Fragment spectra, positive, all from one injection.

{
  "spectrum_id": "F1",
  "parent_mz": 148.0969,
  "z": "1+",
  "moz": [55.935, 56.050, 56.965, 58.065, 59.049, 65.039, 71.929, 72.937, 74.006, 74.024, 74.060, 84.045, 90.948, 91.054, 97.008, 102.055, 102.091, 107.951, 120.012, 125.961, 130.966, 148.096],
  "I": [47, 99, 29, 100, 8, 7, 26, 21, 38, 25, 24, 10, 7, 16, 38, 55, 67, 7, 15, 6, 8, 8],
  "assignment": ["", "C3H6N+ loss of C3H8O3", "", "C3H8N+ loss of C3H6O3", "C3H7O+ loss of C3H7NO2", "C5H5+ loss of CH9NO3", "", "", "", "C2H4NO2+ loss of C4H10O", "C3H8NO+ loss of C3H6O2", "C4H6NO+ loss of C2H8O2", "", "", "", "C4H8NO2+ loss of C2H6O", "C5H12NO+ loss of CH2O2", "", "", "", "", "C6H14NO3+ (precursor)"]
}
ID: Ion formula C6H14NO3+; adduct and structure open. (p = 1.00). Elutes at 101 s.

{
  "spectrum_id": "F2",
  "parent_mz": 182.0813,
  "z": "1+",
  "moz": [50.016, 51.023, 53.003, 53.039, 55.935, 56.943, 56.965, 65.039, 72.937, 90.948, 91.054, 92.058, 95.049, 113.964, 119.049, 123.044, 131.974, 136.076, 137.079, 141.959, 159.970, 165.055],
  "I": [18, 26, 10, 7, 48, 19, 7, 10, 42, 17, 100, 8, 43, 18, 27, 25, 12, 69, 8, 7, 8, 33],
  "assignment": ["C4H2+•", "C4H3+", "C3HO+", "C4H5+", "", "", "", "C5H5+", "", "", "C7H7+ benzyl/tropylium", "", "C6H7O+ (*c1ccc(O)cc1)", "", "C8H7O+ loss of CH5NO2", "C7H7O2+ loss of C2H5NO", "", "C8H10NO+ tyrosine immonium", "", "", "", "C9H9O3+ loss of NH3"]
}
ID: [M+H]+ of C9H11NO3: Tyrosine, NC(Cc1ccc(O)cc1)C(=O)O. (p = 0.98). Elutes at 111 s.
Candidates for C9H11NO3 [M+H]+, with the chance of each: Tyrosine, NC(Cc1ccc(O)cc1)C(=O)O, p=0.98; not listed, p=0.02

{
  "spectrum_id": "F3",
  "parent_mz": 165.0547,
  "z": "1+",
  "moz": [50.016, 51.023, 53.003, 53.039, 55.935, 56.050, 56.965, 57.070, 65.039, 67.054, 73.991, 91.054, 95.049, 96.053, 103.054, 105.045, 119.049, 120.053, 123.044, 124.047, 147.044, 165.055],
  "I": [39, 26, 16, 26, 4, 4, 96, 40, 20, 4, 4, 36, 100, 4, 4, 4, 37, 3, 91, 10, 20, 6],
  "assignment": ["C4H2+•", "C4H3+", "C3HO+", "C4H5+", "", "", "", "", "C5H5+", "C5H7+ loss of C4H2O3", "", "C7H7+ loss of C2H2O3", "C6H7O+ loss of C3H2O2", "", "C8H7+ loss of CH2O3", "", "C8H7O+ loss of CH2O2", "", "C7H7O2+ loss of C2H2O", "", "C9H7O2+ loss of H2O", "C9H9O3+ (precursor)"]
}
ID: Ion formula C9H9O3+; adduct and structure open. (p = 0.99). Elutes at 112 s.

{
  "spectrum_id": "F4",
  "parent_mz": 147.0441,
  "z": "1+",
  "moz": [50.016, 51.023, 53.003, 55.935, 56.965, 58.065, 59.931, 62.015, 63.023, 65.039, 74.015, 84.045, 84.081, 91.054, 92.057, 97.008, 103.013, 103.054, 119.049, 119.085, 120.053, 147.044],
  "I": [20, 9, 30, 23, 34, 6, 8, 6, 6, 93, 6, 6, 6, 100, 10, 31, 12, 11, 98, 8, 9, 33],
  "assignment": ["C4H2+•", "C4H3+ loss of C5H4O2", "C3HO+ loss of C6H6O", "", "", "", "", "", "C5H3+ loss of C4H4O2", "C5H5+ loss of C4H2O2", "", "", "", "C7H7+ loss of C2O2", "", "", "", "C8H7+ loss of CO2", "C8H7O+ loss of CO", "", "", "C9H7O2+ (precursor)"]
}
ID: Ion formula C9H7O2+; adduct and structure open. (p = 1.00). Elutes at 113 s.

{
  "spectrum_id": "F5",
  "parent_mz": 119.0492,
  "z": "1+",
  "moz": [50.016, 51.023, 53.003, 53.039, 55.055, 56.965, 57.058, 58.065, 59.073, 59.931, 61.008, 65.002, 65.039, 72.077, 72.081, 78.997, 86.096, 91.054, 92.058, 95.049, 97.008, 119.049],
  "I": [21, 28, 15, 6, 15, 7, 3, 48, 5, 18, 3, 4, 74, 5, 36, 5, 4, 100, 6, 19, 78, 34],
  "assignment": ["C4H2+•", "C4H3+ loss of C4H4O", "C3HO+ loss of C5H6", "C4H5+ loss of C4H2O", "", "", "", "", "", "", "", "", "C5H5+ loss of C3H2O", "", "", "", "", "C7H7+ loss of CO", "", "", "", "C8H7O+ (precursor)"]
}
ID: Ion formula C8H7O+; adduct and structure open. May be an in-source fragment. (p = 1.00). Elutes at 113 s.

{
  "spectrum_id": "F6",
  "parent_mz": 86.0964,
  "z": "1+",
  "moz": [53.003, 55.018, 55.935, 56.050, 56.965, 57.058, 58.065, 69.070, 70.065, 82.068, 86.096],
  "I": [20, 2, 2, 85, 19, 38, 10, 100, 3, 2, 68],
  "assignment": ["", "", "", "C3H6N+ loss of C2H6", "", "", "C3H8N+ loss of C2H4", "C5H9+ loss of NH3", "", "", "C5H12N+ (precursor)"]
}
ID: Ion formula C5H12N+; adduct and structure open. (p = 1.00). Elutes at 118 s.

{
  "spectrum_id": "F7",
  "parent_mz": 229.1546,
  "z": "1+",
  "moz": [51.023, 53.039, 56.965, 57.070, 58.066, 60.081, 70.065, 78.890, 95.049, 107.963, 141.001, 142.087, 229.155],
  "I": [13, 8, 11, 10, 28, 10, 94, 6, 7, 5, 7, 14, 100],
  "assignment": ["C4H3+", "C4H5+", "", "C4H9+", "C3H8N+", "C3H10N+", "C4H8N+", "", "C6H7O+", "", "", "C7H12NO2+ loss of C4H9NO", "C11H21N2O3+ (precursor)"]
}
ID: Ion formula C11H21N2O3+; adduct and structure open. Class: Carboxylic acids and derivatives. (p = 1.00). Elutes at 121 s.
Candidates for C11H20N2O3 [M]+, with the chance of each: Tmap, CC(C(=O)N1CCCC1C(=O)[O-])[N+](C)(C)C, p=0.30; not listed, p=0.70

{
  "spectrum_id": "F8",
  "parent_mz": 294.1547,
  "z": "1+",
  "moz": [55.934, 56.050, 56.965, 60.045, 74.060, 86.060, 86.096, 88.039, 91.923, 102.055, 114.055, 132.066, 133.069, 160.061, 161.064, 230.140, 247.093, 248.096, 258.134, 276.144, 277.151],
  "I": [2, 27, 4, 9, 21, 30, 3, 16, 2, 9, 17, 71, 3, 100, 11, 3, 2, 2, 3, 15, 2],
  "assignment": ["", "C3H6N+", "", "C2H6NO+", "C3H8NO+", "C4H8NO+", "", "C3H6NO2+", "", "C4H8NO2+", "C5H8NO2+", "C5H10NO3+", "", "C6H10NO4+", "", "", "", "", "", "C12H22NO6+ loss of H2O", ""]
}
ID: C12H24NO7+; most likely C12H23NO7 as [M+H]+. No structure assigned. (p = 0.95). Elutes at 123 s.

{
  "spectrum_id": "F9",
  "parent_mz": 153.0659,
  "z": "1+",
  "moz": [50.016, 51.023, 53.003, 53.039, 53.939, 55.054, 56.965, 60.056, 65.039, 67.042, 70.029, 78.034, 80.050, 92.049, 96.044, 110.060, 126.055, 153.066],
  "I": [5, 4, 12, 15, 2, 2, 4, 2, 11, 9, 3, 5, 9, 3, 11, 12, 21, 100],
  "assignment": ["C4H2+•", "C4H3+", "C3HO+", "C4H5+", "", "C4H7+ loss of C3H2N2O2", "", "", "C5H5+ loss of C2H4N2O2", "", "C3H4NO+ loss of C4H5NO", "C5H4N+ loss of C2H5NO2", "C5H6N+ loss of C2H3NO2", "C6H6N+ loss of CH3NO2", "C5H6NO+ loss of C2H3NO", "C6H8NO+ loss of HNCO", "C6H8NO2+ loss of HCN", "C7H9N2O2+ (precursor)"]
}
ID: [M+H]+ of C7H8N2O2: N1-Methyl-2-pyridone-5-carboxamide, Cn1cc(C(N)=O)ccc1=O. (p = 0.92). Elutes at 134 s.
Candidates for C7H8N2O2 [M+H]+, with the chance of each: N1-Methyl-2-pyridone-5-carboxamide, Cn1cc(C(N)=O)ccc1=O, p=0.92; not listed, p=0.08

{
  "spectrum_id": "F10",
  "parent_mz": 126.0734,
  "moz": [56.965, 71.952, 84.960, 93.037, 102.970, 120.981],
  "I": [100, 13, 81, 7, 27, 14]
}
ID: Unknown. Elutes at 144 s.

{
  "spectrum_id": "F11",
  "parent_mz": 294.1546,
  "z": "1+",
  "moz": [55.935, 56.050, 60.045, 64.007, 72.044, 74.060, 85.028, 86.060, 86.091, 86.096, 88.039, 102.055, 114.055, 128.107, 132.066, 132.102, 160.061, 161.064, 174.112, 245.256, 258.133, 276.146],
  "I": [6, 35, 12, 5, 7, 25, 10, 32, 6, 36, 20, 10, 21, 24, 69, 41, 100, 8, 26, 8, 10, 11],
  "assignment": ["", "C3H6N+", "C2H6NO+", "", "C3H6NO+", "C3H8NO+", "C4H5O2+", "C4H8NO+", "", "C5H12N+", "C3H6NO2+", "C4H8NO2+", "C5H8NO2+", "C7H14NO+", "C5H10NO3+", "C6H14NO2+", "C6H10NO4+", "", "C8H16NO3+", "", "C12H20NO5+ loss of 2 H2O", ""]
}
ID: C12H24NO7+; most likely C12H23NO7 as [M+H]+. No structure assigned. Class: Carboxylic acids and derivatives. (p = 0.97). Elutes at 147 s.

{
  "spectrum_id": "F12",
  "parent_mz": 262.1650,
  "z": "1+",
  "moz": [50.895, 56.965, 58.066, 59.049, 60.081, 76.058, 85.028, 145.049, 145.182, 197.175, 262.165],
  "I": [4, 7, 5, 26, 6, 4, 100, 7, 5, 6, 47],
  "assignment": ["", "", "C3H8N+", "C3H7O+", "C3H10N+", "", "C4H5O2+", "C6H9O4+", "", "", "C12H24NO5+ (precursor)"]
}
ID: acylcarnitine; CAR 5:0;O; C12H23NO5; [M+H]+. Elutes at 148 s.

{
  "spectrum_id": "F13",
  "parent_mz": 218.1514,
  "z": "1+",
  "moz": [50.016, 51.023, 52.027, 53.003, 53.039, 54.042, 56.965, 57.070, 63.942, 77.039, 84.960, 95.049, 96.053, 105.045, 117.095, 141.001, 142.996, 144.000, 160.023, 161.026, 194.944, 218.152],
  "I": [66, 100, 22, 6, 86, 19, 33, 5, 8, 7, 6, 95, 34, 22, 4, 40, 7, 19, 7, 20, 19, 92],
  "assignment": ["C4H2+•", "C4H3+", "", "C3HO+", "C4H5+", "", "", "C4H9+", "", "C6H5+", "", "C6H7O+", "", "", "", "", "", "", "", "", "", "C12H21NNaO+ (precursor)"]
}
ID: Ion formula C12H21NNaO+; adduct and structure open. Another ion of the same compound would help confirm this. (p = 0.97). Elutes at 155 s.

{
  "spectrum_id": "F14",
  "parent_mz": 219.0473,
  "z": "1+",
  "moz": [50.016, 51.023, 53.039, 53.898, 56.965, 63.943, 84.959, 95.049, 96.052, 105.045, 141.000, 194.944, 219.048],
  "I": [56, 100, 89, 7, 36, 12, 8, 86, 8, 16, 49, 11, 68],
  "assignment": ["C4H2+•", "C4H3+", "C4H5+", "", "", "", "", "C6H7O+", "", "", "C6H5O2S+ loss of C6H6", "", "C12H11O2S+ (precursor)"]
}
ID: Ion formula C12H11O2S+; adduct and structure open. (p = 1.00). Elutes at 179 s.

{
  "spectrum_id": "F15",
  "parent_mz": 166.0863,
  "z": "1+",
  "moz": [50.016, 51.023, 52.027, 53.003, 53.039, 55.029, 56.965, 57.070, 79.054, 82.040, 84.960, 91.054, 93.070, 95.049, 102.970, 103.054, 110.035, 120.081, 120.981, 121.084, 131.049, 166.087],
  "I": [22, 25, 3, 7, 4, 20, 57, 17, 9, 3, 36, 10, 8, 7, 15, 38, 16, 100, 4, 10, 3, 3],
  "assignment": ["C4H2+•", "C4H3+", "", "C3HO+", "", "", "", "C4H9+", "C6H7+ (*c1ccccc1)", "", "", "C7H7+ benzyl/tropylium", "C7H9+ (*Cc1ccccc1)", "C6H7O+ loss of C3H5NO", "", "C8H7+ loss of CH5NO2", "", "C8H10N+ phenylalanine immonium", "", "", "", "C9H12NO2+ (precursor)"]
}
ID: [M+H]+ of C9H11NO2: Phenylalanine, NC(Cc1ccccc1)C(=O)O. (p = 0.91). Elutes at 181 s.
Candidates for C9H11NO2 [M+H]+, with the chance of each: Phenylalanine, NC(Cc1ccccc1)C(=O)O, p=0.91; not listed, p=0.09

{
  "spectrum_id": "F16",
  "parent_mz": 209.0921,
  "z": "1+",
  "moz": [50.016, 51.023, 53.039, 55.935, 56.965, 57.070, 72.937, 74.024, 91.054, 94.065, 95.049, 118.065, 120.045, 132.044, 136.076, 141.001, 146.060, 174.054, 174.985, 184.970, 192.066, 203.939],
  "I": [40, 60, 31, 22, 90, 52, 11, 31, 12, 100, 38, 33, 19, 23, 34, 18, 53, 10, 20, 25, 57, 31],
  "assignment": ["C4H2+•", "C4H3+", "C4H5+", "", "", "C4H9+", "", "C2H4NO2+", "C7H7+", "C6H8N+ (*c1ccccc1N)", "C6H7O+", "C8H8N+ loss of C2H5NO3", "C7H6NO+ (*C(=O)c1ccccc1N)", "C8H6NO+ loss of C2H7NO2", "C8H10NO+ (*CC(=O)c1ccccc1N)", "", "C9H8NO+ loss of CH5NO2", "C10H8NO2+ loss of H2O + NH3", "", "", "C10H10NO3+ loss of NH3", ""]
}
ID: [M+H]+ of C10H12N2O3: Kynurenine, Nc1ccccc1C(=O)CC(N)C(=O)O. Class: Organooxygen compounds. (p = 0.98). Elutes at 186 s.
Candidates for C10H12N2O3 [M+H]+, with the chance of each: Kynurenine, Nc1ccccc1C(=O)CC(N)C(=O)O, p=0.98; not listed, p=0.02

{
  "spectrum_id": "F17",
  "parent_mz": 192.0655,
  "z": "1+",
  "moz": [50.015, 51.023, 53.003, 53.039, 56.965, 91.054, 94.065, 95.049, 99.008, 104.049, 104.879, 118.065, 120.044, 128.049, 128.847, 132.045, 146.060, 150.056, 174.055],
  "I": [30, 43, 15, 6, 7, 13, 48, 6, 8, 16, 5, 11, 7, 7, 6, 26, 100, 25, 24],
  "assignment": ["C4H2+•", "C4H3+", "C3HO+", "C4H5+", "", "C7H7+", "C6H8N+ loss of C4H2O3", "C6H7O+ loss of C4H3NO2", "C4H3O3+ loss of C6H7N", "C7H6N+ loss of C3H4O3", "", "C8H8N+ loss of C2H2O3", "C7H6NO+ loss of C3H4O2", "C9H6N+ loss of CH2O2 + H2O", "", "C8H6NO+ loss of C2H4O2", "C9H8NO+ loss of CH2O2", "C8H8NO2+ loss of C2H2O", "C10H8NO2+ loss of H2O"]
}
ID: Ion formula C10H10NO3+; adduct and structure open. (p = 1.00). Elutes at 188 s.

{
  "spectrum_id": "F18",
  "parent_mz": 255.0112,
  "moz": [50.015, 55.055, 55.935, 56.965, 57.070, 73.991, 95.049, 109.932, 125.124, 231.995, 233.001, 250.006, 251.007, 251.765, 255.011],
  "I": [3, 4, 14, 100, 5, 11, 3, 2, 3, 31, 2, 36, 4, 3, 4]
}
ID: Unknown. Elutes at 190 s.

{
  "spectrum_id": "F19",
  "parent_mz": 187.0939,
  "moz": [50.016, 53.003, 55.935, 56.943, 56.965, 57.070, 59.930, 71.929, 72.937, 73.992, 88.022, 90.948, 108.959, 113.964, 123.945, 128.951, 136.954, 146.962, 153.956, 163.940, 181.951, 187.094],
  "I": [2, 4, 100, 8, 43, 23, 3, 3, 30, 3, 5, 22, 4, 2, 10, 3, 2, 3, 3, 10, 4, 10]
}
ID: No confident match or formula. Elutes at 204 s.

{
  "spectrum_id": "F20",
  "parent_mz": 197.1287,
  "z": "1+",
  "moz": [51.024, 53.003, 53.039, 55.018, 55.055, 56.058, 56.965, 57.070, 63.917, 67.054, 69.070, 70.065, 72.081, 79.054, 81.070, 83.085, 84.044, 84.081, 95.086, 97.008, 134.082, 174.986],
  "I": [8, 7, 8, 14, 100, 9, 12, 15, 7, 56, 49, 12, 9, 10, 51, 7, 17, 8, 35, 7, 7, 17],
  "assignment": ["C4H3+", "C3HO+", "C4H5+", "C3H3O+", "C4H7+", "", "", "C4H9+", "", "C5H7+", "C5H9+", "C4H8N+", "C4H10N+", "C6H7+", "C6H9+", "C6H11+", "C4H6NO+", "C5H10N+", "C7H11+", "", "", ""]
}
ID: Ion formula C10H17N2O2+; adduct and structure open. (p = 0.93). Elutes at 217 s.

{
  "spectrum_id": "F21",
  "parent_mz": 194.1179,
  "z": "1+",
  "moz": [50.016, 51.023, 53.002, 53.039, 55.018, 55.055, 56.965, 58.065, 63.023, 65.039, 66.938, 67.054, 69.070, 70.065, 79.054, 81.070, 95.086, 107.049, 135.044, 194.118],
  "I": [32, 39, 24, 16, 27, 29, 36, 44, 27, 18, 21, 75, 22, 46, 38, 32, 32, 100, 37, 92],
  "assignment": ["C4H2+•", "C4H3+", "C3HO+", "C4H5+", "C3H3O+", "C4H7+", "", "C3H8N+", "C5H3+", "C5H5+", "", "C5H7+", "C5H9+", "C4H8N+", "C6H7+", "C6H9+", "C7H11+ loss of C4H5NO2", "C7H7O+ loss of C4H9NO", "C8H7O2+ loss of C3H9N", "C11H16NO2+ (precursor)"]
}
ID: Ion formula C11H16NO2+; adduct and structure open. (p = 0.99). Elutes at 220 s.

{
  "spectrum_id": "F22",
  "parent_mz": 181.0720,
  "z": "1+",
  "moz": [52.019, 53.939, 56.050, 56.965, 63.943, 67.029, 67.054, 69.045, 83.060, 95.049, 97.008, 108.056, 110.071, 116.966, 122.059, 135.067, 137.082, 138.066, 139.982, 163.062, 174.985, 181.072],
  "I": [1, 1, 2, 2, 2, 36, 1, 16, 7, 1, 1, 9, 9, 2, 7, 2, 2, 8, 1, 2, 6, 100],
  "assignment": ["", "", "", "", "", "C3H3N2+", "", "C3H5N2+", "C4H7N2+ loss of C3H2N2O2", "", "", "C5H6N3+ loss of C2H3NO2", "C5H8N3+ loss of C2HNO2", "", "C5H6N4+•", "C6H7N4+ loss of CH2O2", "", "C6H8N3O+ loss of HNCO", "", "C7H7N4O+ loss of H2O", "", "C7H9N4O2+ (precursor)"]
}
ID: Level 2: Theobromine | C7H8N4O2 | [M+H]+ | Cn1cnc2c1c(=O)[nH]c(=O)n2C. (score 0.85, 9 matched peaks). Elutes at 232 s.

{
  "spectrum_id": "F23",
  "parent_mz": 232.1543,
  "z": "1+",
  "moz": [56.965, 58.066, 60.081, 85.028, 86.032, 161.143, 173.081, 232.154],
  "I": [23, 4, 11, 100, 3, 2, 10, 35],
  "assignment": ["", "C3H8N+", "C3H10N+", "C4H5O2+", "", "", "C8H13O4+ loss of C3H9N", "C11H22NO4+ (precursor)"]
}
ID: Level 3: CAR 4:0 | C11H21NO4 | [M+H]+. Elutes at 241 s.

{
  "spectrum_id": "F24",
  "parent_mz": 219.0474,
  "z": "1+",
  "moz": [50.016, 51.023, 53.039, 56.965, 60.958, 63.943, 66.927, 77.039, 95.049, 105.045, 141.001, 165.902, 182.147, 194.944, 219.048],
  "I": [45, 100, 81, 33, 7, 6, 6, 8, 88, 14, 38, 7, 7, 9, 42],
  "assignment": ["C4H2+•", "C4H3+", "C4H5+", "", "", "", "", "C6H5+", "C6H7O+", "", "C6H5O2S+ loss of C6H6", "", "", "", "C12H11O2S+ (precursor)"]
}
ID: Ion formula C12H11O2S+; adduct and structure open. (p = 1.00). Elutes at 248 s.

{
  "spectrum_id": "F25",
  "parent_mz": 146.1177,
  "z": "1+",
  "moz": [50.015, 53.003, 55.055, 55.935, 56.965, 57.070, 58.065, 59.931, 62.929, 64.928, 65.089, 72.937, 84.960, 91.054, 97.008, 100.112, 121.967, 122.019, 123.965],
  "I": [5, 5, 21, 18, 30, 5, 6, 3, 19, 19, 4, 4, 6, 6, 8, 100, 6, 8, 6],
  "assignment": ["", "C3HO+ loss of C4H15NO", "C4H7+ loss of C3H9NO2", "", "", "C4H9+ loss of C3H7NO2", "C3H8N+ loss of C4H8O2", "", "", "", "", "", "", "", "", "C6H14N+ loss of CH2O2", "", "", ""]
}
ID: Ion formula C7H16NO2+; adduct and structure open. (p = 1.00). Elutes at 251 s.

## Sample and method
Organism or sample type: Homo sapiens
Instrument: Q Exactive
Study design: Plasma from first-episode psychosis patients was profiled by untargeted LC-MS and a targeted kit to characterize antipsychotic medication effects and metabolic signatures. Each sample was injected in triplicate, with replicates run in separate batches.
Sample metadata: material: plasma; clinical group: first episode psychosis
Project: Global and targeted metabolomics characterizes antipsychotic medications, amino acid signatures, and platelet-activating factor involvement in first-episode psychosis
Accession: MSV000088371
